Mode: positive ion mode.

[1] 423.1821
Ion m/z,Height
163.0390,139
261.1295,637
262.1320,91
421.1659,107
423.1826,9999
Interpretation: Likely formula C16H32O11 ([M+Na]+, ion C16H32NaO11+). Eluted at 0.9 min.
Assigned peaks: 163.0390 C9H7O3+; 261.1295 C10H22NaO6+; 423.1826 precursor
Chance of each structure for C16H32O11 [M+Na]+: OCCOCCOCCOCCOCCOC1OC(CO)C(O)C(O)C1O (in silico) (0.14); none of these (0.86)

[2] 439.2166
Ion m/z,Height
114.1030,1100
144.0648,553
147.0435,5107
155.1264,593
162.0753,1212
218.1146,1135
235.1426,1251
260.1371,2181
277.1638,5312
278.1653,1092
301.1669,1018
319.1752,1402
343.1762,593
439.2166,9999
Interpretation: Likely formula C20H30N4O7 ([M+H]+, ion C20H31N4O7+). Eluted at 1.1 min.
Assigned peaks: 114.1030 C5H12N3+; 144.0648 C6H10NO3+; 147.0435 C9H7O2+; 162.0753 C6H12NO4+; 235.1426 C13H19N2O2+; 260.1371 C14H18N3O2+; 439.2166 precursor
Chance of each structure for C20H30N4O7 [M+H]+: N=C(NCCCCNC(=O)C=Cc1ccc(O)cc1)NC1OC(CO)C(O)C(O)C1O (in silico) (0.15); none of these (0.85)

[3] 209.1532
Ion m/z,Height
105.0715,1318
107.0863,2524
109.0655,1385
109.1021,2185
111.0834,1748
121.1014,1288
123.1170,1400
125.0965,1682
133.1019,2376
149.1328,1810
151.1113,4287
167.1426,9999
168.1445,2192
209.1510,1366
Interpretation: The ion is C13H21O2+. Eluted at 2.3 min.
Assigned peaks: 107.0863 C8H11+; 109.0655 C7H9O+; 109.1021 C8H13+; 121.1014 C9H13+; 123.1170 C9H15+; 125.0965 C8H13O+; 133.1019 C10H13+; 149.1328 C11H17+; 151.1113 C10H15O+; 167.1426 C11H19O+; 209.1510 precursor

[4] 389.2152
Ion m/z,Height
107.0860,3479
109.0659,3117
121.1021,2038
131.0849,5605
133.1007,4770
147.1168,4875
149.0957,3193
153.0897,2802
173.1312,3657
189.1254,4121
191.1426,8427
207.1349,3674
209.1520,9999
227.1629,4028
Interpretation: Likely formula C19H32O8 ([M+H]+, ion C19H33O8+). Eluted at 2.3 min.
Assigned peaks: 107.0860 C8H11+; 109.0659 C7H9O+; 121.1021 C9H13+; 131.0849 C10H11+; 133.1007 C10H13+; 147.1168 C11H15+; 149.0957 C10H13O+; 153.0897 C9H13O2+; 173.1312 C13H17+; 191.1426 C13H19O+; 209.1520 C13H21O2+; 227.1629 C13H23O3+

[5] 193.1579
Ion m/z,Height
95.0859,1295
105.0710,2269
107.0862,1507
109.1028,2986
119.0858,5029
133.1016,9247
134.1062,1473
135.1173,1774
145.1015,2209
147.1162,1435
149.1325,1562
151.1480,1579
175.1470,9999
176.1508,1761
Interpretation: The ion is C13H21O+. Eluted at 2.8 min.
Assigned peaks: 95.0859 C7H11+; 105.0710 C8H9+; 107.0862 C8H11+; 119.0858 C9H11+; 133.1016 C10H13+; 135.1173 C10H15+; 145.1015 C11H13+; 147.1162 C11H15+; 149.1325 C11H17+; 151.1480 C11H19+; 175.1470 C13H19+

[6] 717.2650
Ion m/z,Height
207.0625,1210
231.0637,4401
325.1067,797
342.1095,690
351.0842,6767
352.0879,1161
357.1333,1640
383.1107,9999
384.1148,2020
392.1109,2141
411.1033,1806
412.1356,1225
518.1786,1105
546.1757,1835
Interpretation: Likely formula C38H40N2O12 ([M+H]+, ion C38H41N2O12+). Eluted at 2.9 min.
Assigned peaks: 207.0625 C6H11N2O6+; 231.0637 C13H11O4+; 325.1067 C19H17O5+; 357.1333 C20H21O6+; 392.1109 C22H18NO6+; 411.1033 C17H19N2O10+; 518.1786 C29H28NO8+; 546.1757 C30H28NO9+
Chance of each structure for C38H40N2O12 [M+H]+: COc1cc(C2c3c(cc(OC)c(O)c3OC)C=C(C(=O)NCC(O)c3ccc(O)cc3)C2C(=O)NCC(O)c2ccc(O)cc2)cc(OC)c1O (in silico) (0.17); COc1cc(C=C(C(=O)NCC(O)c2ccc(O)cc2)C(=Cc2cc(OC)c(O)c(OC)c2)C(=O)NCC(O)c2ccc(O)cc2)cc(OC)c1O (in silico) (0.03); none of these (0.80)

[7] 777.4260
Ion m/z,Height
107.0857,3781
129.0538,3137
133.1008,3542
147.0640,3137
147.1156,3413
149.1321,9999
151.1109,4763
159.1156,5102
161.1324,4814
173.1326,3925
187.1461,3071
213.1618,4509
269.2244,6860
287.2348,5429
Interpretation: The ion is C38H65O16+. Eluted at 3.2 min.
Assigned peaks: 107.0857 C8H11+; 129.0538 C6H9O3+; 133.1008 C10H13+; 147.0640 C6H11O4+; 147.1156 C11H15+; 149.1321 C11H17+; 151.1109 C10H15O+; 159.1156 C12H15+; 161.1324 C12H17+; 173.1326 C13H17+; 213.1618 C16H21+; 269.2244 C20H29+; 287.2348 C20H31O+

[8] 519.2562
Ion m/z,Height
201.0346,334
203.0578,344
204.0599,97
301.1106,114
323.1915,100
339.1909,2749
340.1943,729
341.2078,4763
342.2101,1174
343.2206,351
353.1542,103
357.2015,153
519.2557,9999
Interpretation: Likely formula C26H40O9 ([M+Na]+, ion C26H40NaO9+). Eluted at 3.6 min.
Assigned peaks: 339.1909 C20H28NaO3+; 519.2557 precursor

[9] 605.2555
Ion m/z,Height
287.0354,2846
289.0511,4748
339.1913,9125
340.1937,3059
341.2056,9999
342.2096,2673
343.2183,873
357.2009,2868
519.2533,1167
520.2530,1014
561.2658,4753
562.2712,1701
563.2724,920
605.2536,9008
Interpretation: Likely formula C29H42O12 ([M+Na]+, ion C29H42NaO12+). Eluted at 3.9 min.
Assigned peaks: 339.1913 C20H28NaO3+; 341.2056 C20H30NaO3+; 357.2009 C20H30NaO4+; 519.2533 C26H40NaO9+; 561.2658 C28H42NaO10+; 605.2536 precursor

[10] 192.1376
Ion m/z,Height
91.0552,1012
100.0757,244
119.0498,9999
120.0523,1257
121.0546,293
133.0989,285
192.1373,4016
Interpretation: The ion is C12H18NO+. Eluted at 4.1 min.
Assigned peaks: 91.0552 C7H7+; 119.0498 C8H7O+; 192.1373 precursor

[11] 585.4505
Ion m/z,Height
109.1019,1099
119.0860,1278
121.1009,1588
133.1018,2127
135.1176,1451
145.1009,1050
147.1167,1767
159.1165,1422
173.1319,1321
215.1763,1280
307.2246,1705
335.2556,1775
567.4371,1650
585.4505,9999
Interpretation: The ion is C37H61O5+. Eluted at 8.4 min.
Assigned peaks: 109.1019 C8H13+; 119.0860 C9H11+; 121.1009 C9H13+; 133.1018 C10H13+; 135.1176 C10H15+; 145.1009 C11H13+; 147.1167 C11H15+; 159.1165 C12H15+; 173.1319 C13H17+; 307.2246 C19H31O3+; 335.2556 C21H35O3+; 567.4371 C37H59O4+; 585.4505 precursor

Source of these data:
Organism: Capsicum annuum
Instrument: maXis
Sample: method: maXis QTOF, C18, positive mode; material: leaf
Title: 3D Nightshade MaXis
